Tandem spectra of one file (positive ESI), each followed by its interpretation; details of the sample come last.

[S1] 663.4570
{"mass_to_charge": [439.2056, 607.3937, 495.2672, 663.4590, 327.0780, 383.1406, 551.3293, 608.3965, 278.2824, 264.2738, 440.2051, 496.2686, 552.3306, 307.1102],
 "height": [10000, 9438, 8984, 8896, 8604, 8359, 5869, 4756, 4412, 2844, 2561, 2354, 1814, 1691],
 "label": ["C26H32O4P+", "C38H56O4P+ loss of C4H8", "C30H40O4P+ loss of C12H24", "precursor", "C18H16O4P+", "C22H24O4P+", "C34H48O4P+ loss of C8H16", "C38H57O4P+•", "", "", "", "", "", ""]}
[M+H]+ of C42H63O4P. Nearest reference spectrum Tris(2,4-di-tert-butylphenyl)phosphate, CC(C)(C)c1ccc(OP(=O)(Oc2ccc(C(C)(C)C)cc2C(C)(C)C)Oc2ccc(C(C)(C)C)cc2C(C)(C)C)c(C(C)(C)C)c1; the fit is partial, so an isomer is as likely. It comes off at 9.1 min.

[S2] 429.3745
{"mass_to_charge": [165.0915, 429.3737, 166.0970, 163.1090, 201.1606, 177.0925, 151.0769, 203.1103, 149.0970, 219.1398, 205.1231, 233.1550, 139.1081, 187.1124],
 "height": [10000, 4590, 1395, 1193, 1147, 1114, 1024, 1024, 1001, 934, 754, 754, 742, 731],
 "label": ["C10H13O2+", "precursor", "", "", "", "C11H13O2+", "", "", "C10H13O+", "C14H19O2+", "C13H17O2+", "C15H21O2+ loss of C14H28", "", "C13H15O+"]}
Ion formula C29H49O2+; adduct and structure open. It comes off at 9.0 min.

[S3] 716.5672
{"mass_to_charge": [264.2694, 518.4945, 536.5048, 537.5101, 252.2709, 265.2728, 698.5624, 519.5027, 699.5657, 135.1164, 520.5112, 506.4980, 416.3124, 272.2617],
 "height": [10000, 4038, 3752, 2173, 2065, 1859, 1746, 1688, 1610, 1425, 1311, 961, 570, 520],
 "label": ["C18H34N+", "C34H64NO2+ loss of C6H14O7", "C34H66NO3+ loss of C6H12O6", "", "C17H34N+", "", "C40H76NO8+ loss of H2O", "", "", "C10H15+", "C34H66NO2+ loss of C6H12O7", "", "", ""]}
Ion C40H78NO9+, likely [M+H]+ of C40H77NO9; structure open. Class: Sphingolipids. It comes off at 8.6 min.

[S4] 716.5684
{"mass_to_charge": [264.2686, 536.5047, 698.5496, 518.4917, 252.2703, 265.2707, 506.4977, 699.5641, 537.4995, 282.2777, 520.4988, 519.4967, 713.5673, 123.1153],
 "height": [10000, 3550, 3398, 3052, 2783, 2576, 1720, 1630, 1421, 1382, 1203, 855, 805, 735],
 "label": ["C18H34N+", "C34H66NO3+ loss of C6H12O6", "", "C34H64NO2+ loss of C6H14O7", "C17H34N+", "", "C33H64NO2+", "", "", "", "C38H64+•", "", "", ""]}
Ion C40H78NO9+, likely [M+H]+ of C40H77NO9; structure open. It comes off at 8.6 min.

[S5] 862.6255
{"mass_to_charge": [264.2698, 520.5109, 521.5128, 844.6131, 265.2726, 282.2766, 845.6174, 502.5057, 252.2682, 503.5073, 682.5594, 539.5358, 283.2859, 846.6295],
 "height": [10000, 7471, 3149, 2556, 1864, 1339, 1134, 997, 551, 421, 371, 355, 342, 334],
 "label": ["C18H34N+", "C34H66NO2+", "", "C46H86NO12+ loss of H2O", "", "", "", "", "C17H34N+", "", "C40H76NO7+ loss of C6H12O6", "", "", ""]}
Hex2Cer 18:1;O2/16:0, C46H87NO13, [M+H]+ (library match). It comes off at 8.4 min.

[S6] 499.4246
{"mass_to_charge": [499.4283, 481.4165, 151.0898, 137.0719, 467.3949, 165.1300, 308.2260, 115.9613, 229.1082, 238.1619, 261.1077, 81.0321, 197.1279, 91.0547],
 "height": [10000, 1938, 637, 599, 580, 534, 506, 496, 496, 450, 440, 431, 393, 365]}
Not annotated. It comes off at 8.3 min.

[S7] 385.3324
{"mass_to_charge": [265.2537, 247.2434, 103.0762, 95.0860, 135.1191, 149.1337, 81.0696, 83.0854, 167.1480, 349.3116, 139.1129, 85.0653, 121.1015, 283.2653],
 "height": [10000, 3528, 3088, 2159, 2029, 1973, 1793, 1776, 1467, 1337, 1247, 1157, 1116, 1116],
 "label": ["C18H33O+ loss of C5H12O3", "", "C5H11O2+", "C7H11+", "", "C11H17+", "C6H9+", "C6H11+", "", "C23H41O2+ loss of 2 H2O", "C9H15O+", "C5H9O+", "C9H13+", "C18H35O2+ loss of C5H10O2"]}
Ion C23H45O4+, likely [M+H]+ of C23H44O4; structure open. It comes off at 7.8 min.
Candidates for C23H44O4 [M+H]+, with the chance of each: 20% 9-pentanoyloxyoctadecanoic acid, CCCCCCCCCC(CCCCCCCC(=O)O)OC(=O)CCCC; 8% 12-pentanoyloxyoctadecanoic acid, CCCCCCC(CCCCCCCCCCC(=O)O)OC(=O)CCCC; 5% 12-(3-methylbutanoyloxy)octadecanoic acid, CCCCCCC(CCCCCCCCCCC(=O)O)OC(=O)CC(C)C; 4% 12-(oxan-2-yloxy)octadecanoic acid, CCCCCCC(CCCCCCCCCCC(=O)O)OC1CCCCO1; 63% other

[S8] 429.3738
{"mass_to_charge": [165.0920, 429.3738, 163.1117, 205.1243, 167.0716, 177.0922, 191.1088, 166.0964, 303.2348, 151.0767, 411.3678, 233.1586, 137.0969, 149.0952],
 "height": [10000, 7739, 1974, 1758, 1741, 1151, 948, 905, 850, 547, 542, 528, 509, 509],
 "label": ["C10H13O2+", "precursor", "C11H15O+", "", "", "C11H13O2+", "", "", "", "C9H11O2+", "", "", "C9H13O+", ""]}
Ion formula C29H49O2+; adduct and structure open. It comes off at 9.1 min.
Candidates for C29H48O2 [M+H]+, with the chance of each: 26% Cc1c(C)c2c(c(C)c1O)CCC(C)(C=CCC(C)CCCC(C)CCCC(C)C)O2; 74% other

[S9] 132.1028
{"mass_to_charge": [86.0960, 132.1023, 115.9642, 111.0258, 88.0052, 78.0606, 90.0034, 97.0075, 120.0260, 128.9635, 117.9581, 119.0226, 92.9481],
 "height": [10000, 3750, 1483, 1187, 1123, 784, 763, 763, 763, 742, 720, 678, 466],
 "label": ["C5H12N+ loss of CH2O2", "precursor", "", "", "", "", "", "", "", "", "", "", ""]}
Ion C6H14NO2+, likely [M+H]+ of C6H13NO2; structure open. Class: Carboxylic acids and derivatives. It comes off at 7.9 min.
Candidates for C6H13NO2 [M+H]+, with the chance of each: 42% Leucine, CC(C)CC(N)C(=O)O; 12% Isoleucine, CCC(C)C(N)C(=O)O; 46% other

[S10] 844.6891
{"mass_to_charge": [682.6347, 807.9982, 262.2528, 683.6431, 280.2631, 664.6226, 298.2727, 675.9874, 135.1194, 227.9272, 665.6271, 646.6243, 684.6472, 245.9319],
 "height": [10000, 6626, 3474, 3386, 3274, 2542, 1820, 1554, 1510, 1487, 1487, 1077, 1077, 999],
 "label": ["C42H84NO5+ loss of C6H10O5", "", "C18H32N+", "", "C18H34NO+", "C42H82NO4+ loss of C6H12O6", "C18H36NO2+", "", "", "", "C46H81O2+ loss of C2H13NO8", "", "", ""]}
Ion C48H94NO10+, likely [M+H]+ of C48H93NO10; structure open. It comes off at 8.7 min.

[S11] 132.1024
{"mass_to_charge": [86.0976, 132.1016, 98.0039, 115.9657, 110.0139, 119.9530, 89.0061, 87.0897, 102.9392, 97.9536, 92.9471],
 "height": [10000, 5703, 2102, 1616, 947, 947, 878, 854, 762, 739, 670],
 "label": ["C5H12N+ loss of CH2O2", "precursor", "", "", "", "", "", "", "", "", ""]}
Ion C6H14NO2+, likely [M+H]+ of C6H13NO2; structure open. Class: Carboxylic acids and derivatives. It comes off at 8.0 min.
Candidates for C6H13NO2 [M+H]+, with the chance of each: 50% Leucine, CC(C)CC(N)C(=O)O; 7% Isoleucine, CCC(C)C(N)C(=O)O; 43% other

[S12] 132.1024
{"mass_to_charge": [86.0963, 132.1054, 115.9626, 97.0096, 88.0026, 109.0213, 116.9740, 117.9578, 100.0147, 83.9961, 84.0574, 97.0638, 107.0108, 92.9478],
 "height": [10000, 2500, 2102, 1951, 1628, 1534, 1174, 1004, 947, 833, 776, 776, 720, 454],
 "label": ["C5H12N+ loss of CH2O2", "", "", "", "", "", "", "", "", "", "", "", "", ""]}
Ion C6H14NO2+, likely [M+H]+ of C6H13NO2; structure open. It comes off at 8.6 min.
Candidates for C6H13NO2 [M+H]+, with the chance of each: 50% Leucine, CC(C)CC(N)C(=O)O; 7% Isoleucine, CCC(C)C(N)C(=O)O; 43% other

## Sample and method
Species: Homo sapiens
Acquired on: maXis
Extract: ethanol extraction
Recent antibiotic use: <1 month
Material: stool
Data set: CMI - UVA Fecal Metabolomics 10.11.2018
Repository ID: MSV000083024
